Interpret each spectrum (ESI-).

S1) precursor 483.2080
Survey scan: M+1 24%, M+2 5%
161.0452  7% C6H9O5- / 175.0244  21% C6H7O6- / 307.1756  40% C14H27O7-
351.2017  100% C16H31O8- / 377.1826  5% C17H29O9- / 403.1982  5% C19H31O9-
423.1866  51% C18H31O11- / 447.1871  4% C20H31O11- / 465.1972  14% C20H33O12-
Call: Composition C20H35O13-; not identified further. (p = 0.95). tR 2150 s. Energy setting: 35.

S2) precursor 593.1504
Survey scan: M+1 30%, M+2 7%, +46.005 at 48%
353.0666  45% C19H13O7- / 354.0702  10% / 383.0771  21% C20H15O8-
384.0811  5% / 473.1091  100% C23H21O11- / 474.1124  25%
485.1090  4% C24H21O11- / 503.1195  62% C24H23O12- / 504.1233  15%
515.1191  5% C25H23O12- / 575.1414  8% C27H27O14-
Call: Tentative: Vicenin 2 (C27H30O15, [M-H]-), O=c1cc(-c2ccc(O)cc2)oc2c(C3OC(CO)C(O)C(O)C3O)c(O)c(C3OC(CO)C(O)C(O)C3O)c(O)c12, or a close isomer. Compound class: Phenylpropanoids and polyketides / Flavonoids. tR 2200 s. Energy setting: 35.

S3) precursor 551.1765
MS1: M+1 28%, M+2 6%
193.0503  7% C10H9O4- / 341.1032  8% C19H17O6- / 389.1236  100% C20H21O8-
Call: Likely formula C26H32O13 ([M-H]-, ion C26H31O13-). (p = 0.99). tR 2289 s. Energy setting: 35.
Chance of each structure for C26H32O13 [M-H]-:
  COc1cc(C=CC(=O)O)ccc1OC(CO)C(O)c1ccc(OC2OC(CO)C(O)C(O)C2O)c(OC)c1, p=16%
  COc1cc(C2OCC3(O)C(c4ccc(OC5OC(CO)C(O)C(O)C5O)c(OC)c4)OCC23O)ccc1O, p=4%
  none of these, p=80%

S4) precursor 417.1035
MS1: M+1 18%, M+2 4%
151.0400  22% C8H7O3- / 152.0115  70% C7H4O4-• / 153.0192  10% C7H5O4-
163.0400  24% C9H7O3- / 175.0401  6% C10H7O3- / 177.0193  13% C9H5O4-
179.0350  31% C9H7O4- / 193.0507  4% C10H9O4- / 207.0299  5% C10H7O5-
241.0719  100% C11H13O6- / 267.0512  12% C12H11O7- / 285.0617  63% C12H13O8-
373.1144  6% C16H21O10- / 417.1044  62% C17H21O12- (precursor)
Call: Likely formula C17H22O12 ([M-H]-, ion C17H21O12-). Likely class: Organooxygen compounds. (p = 1.00). tR 2104 s. Energy setting: 35.

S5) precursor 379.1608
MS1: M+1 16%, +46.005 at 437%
131.0349  7% C5H7O4- / 149.0454  100% C5H9O5- / 161.0455  13% C6H9O5-
179.0561  12% C6H11O6- / 191.0563  7% C7H11O6- / 221.0667  5% C8H13O7-
247.1187  7% C11H19O6- / 251.0769  11% C9H15O8- / 293.0876  8% C11H17O9-
361.1869  4%
Call: Composition C16H27O10-; not identified further. Likely class: Fatty Acyls. (p = 1.00). tR 2141 s. Energy setting: 35.

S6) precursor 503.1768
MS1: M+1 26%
179.0557  14% C6H11O6- / 179.0711  5% C10H11O3- / 221.0666  29% C8H13O7-
341.1236  100% C16H21O8- / 343.1391  30% C16H23O8- / 359.1342  26% C16H23O9-
413.1462  11% C19H25O10-
Call: Tentative composition C22H31O13-. (p = 0.83). tR 2285 s. Energy setting: 35.

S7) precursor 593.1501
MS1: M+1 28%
353.0672  42% C19H13O7- / 354.0707  9% / 383.0778  23% C20H15O8-
384.0825  6% / 431.0994  11% / 455.0992  4% C23H19O10-
473.1096  100% C23H21O11- / 474.1125  25% / 485.1096  6% C24H21O11-
503.1202  68% C24H23O12- / 504.1240  16% / 515.1212  5% C25H23O12-
533.1293  5% / 575.1420  8% C27H27O14-
Call: Tentative: Vicenin 2 (C27H30O15, [M-H]-), O=c1cc(-c2ccc(O)cc2)oc2c(C3OC(CO)C(O)C(O)C3O)c(O)c(C3OC(CO)C(O)C(O)C3O)c(O)c12, or a close isomer. Compound class: Flavonoids. tR 2221 s. Energy setting: 35.

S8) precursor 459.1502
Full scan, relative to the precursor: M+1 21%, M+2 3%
157.0138  15% C6H5O5- / 173.0453  42% C7H9O5- / 175.0245  47% C6H7O6-
191.0559  17% C7H11O6- / 193.0353  12% C6H9O7- / 215.0561  24% C9H11O6-
341.1238  11% C16H21O8- / 383.1389  4% / 399.1290  100% C18H23O10-
441.1399  87% C20H25O11- / 442.1394  8% / 450.2274  6%
Call: Composition C20H27O12-; not identified further. (p = 0.92). tR 2257 s. Energy setting: 35.

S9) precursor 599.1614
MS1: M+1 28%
299.0776  100% C13H15O8- / 450.5057  5% / 516.2355  5%
516.7271  5% / 516.9843  10% / 517.7256  7%
518.1021  4% / 519.2169  12% / 552.7762  10%
Call: Composition C26H31O16-; not identified further. (p = 0.91). tR 2087 s. Energy setting: 35.

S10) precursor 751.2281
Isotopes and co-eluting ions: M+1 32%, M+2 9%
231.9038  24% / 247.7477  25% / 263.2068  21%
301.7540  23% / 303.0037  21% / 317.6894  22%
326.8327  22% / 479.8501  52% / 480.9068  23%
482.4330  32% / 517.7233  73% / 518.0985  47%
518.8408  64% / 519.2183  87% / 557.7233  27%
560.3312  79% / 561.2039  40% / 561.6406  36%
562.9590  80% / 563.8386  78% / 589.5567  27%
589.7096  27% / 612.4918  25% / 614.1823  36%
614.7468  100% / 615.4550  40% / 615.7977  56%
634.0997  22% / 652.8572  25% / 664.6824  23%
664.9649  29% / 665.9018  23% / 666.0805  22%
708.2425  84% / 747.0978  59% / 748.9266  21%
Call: Unassigned. tR 2225 s. Energy setting: 35.

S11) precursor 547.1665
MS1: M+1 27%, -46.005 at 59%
179.0348  12% C9H7O4- / 194.0582  31% C10H10O4-• / 195.0660  7% C10H11O4-
209.0818  78% C11H13O4- / 337.0776  13% C12H17O11- / 339.1079  6% C16H19O8-
357.1187  40% C16H21O9- / 399.1292  5% C18H23O10- / 439.1252  5% C20H23O11-
471.1516  11% C21H27O12- / 515.1401  100% C22H27O14- / 516.9811  6%
529.1557  12% C23H29O14-
Call: Composition C23H31O15-; not identified further. (p = 0.97). tR 2274 s. Energy setting: 35.

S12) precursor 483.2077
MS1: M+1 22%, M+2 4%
157.0140  9% C6H5O5- / 159.0300  5% C6H7O5- / 161.0453  30% C6H9O5-
175.0247  51% C6H7O6- / 307.1761  96% C14H27O7- / 308.1799  13%
347.1710  4% C16H27O8- / 351.2021  9% C16H31O8- / 365.1819  20% C16H29O9-
377.1805  7% C17H29O9- / 403.1989  13% C19H31O9- / 421.2084  9% C19H33O10-
423.1872  100% C18H31O11- / 424.1902  13% / 437.2038  9% C19H33O11-
447.1868  12% C20H31O11- / 465.1981  25% C20H33O12- / 481.1386  4%
Call: Composition C20H35O13-; not identified further. (p = 0.95). tR 2171 s. Energy setting: 35.

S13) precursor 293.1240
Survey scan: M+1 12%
131.0713  100% C6H11O3- / 293.1242  44% C12H21O8- (precursor)
Call: Likely formula C12H22O8 ([M-H]-, ion C12H21O8-). (p = 0.97). tR 2133 s. Energy setting: 35.

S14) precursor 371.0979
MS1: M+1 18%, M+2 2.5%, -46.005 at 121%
101.0575  4% / 101.0664  4% / 112.0418  4%
127.0346  4% / 152.0111  14% C7H4O4-• / 163.0398  11% C9H7O3-
167.0351  100% C8H7O4- / 167.0716  4% C9H11O3- / 251.2543  5%
324.9522  4% / 325.0930  56% C15H17O8- / 325.1492  6%
Call: Composition C16H19O10-; not identified further. (p = 0.97). tR 2164 s. Energy setting: 35.

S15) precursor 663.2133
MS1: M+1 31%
201.0558  30% C12H9O3- / 215.0715  7% C13H11O3- / 217.0874  9% C13H13O3-
219.0665  44% C12H11O4- / 221.0667  35% C8H13O7- / 243.0665  45% C14H11O4-
249.0769  15% C13H13O5- / 261.0768  27% C14H13O5- / 263.0776  39% C10H15O8-
279.0889  16% / 281.0880  15% C10H17O9- / 305.0881  42% C12H17O9-
321.1000  11% / 323.0986  14% C12H19O10- / 325.1555  9%
339.1089  52% C16H19O8- / 340.1110  8% / 357.1144  7% C23H17O4-
381.1194  100% C18H21O9- / 382.1231  19% / 399.1302  37% C18H23O10-
401.1296  25% C14H25O13- / 423.1287  16% C20H23O10- / 441.1416  24% C20H25O11-
465.1413  21% C22H25O11- / 483.1509  17% C22H27O12- / 485.1525  11% C18H29O15-
512.1717  8% / 516.9810  13% / 518.0894  7%
518.8456  12% / 519.3452  8% / 552.7446  7%
561.1995  9% / 610.5733  8% / 614.1729  12%
Call: Likely formula C28H40O18 ([M-H]-, ion C28H39O18-). Likely class: Organooxygen compounds. (p = 0.89). tR 2137 s. Energy setting: 35.

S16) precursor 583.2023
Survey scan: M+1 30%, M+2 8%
327.1242  22% C19H19O5- / 328.1277  6% / 375.1455  100% C20H23O7-
376.1490  23% / 537.1996  14% C26H33O12- / 538.2026  6%
Call: Composition C27H35O14-; not identified further. Likely class: Lignan glycosides. (p = 1.00). tR 2253 s. Energy setting: 35.

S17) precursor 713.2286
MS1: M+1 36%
280.0763  4% / 297.1141  6% C18H17O4- / 312.1007  18% C18H16O5-•
325.1648  4% C17H25O6- / 327.1242  100% C19H19O5- / 375.1469  6%
482.4335  5% / 483.0747  4% / 507.6209  5%
518.4686  5% / 518.8428  5% / 519.2170  13%
560.3279  7% / 561.1989  8% C28H33O12- / 614.1898  10%
614.7444  11% / 615.7982  5% / 675.7533  9%
677.0325  9%
Call: Composition C32H41O18-; not identified further. (p = 0.93). tR 2115 s. Energy setting: 35.

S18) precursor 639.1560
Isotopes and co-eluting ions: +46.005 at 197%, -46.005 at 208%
315.0508  7% C16H11O7- / 477.1044  100% C22H21O12- / 519.1140  14% C24H23O13-
519.2144  14% / 559.4604  5% / 561.1989  8%
562.0831  11% / 610.5706  5% / 613.6906  4%
614.1545  4%
Call: Composition C28H31O17-; not identified further. Likely class: Flavonoids. (p = 1.00). tR 2210 s. Energy setting: 35.

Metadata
Listed for the study as a whole: Petroselinum crispum, blank sample
MS platform: LTQ-FT (Thermo Fisher Scientific)
This injection: treatment: cultivation shelf grown; organism: Petroselinum crispum; cultivar: Paramount; tissue: root
Study: LC-MS analysis of parsley
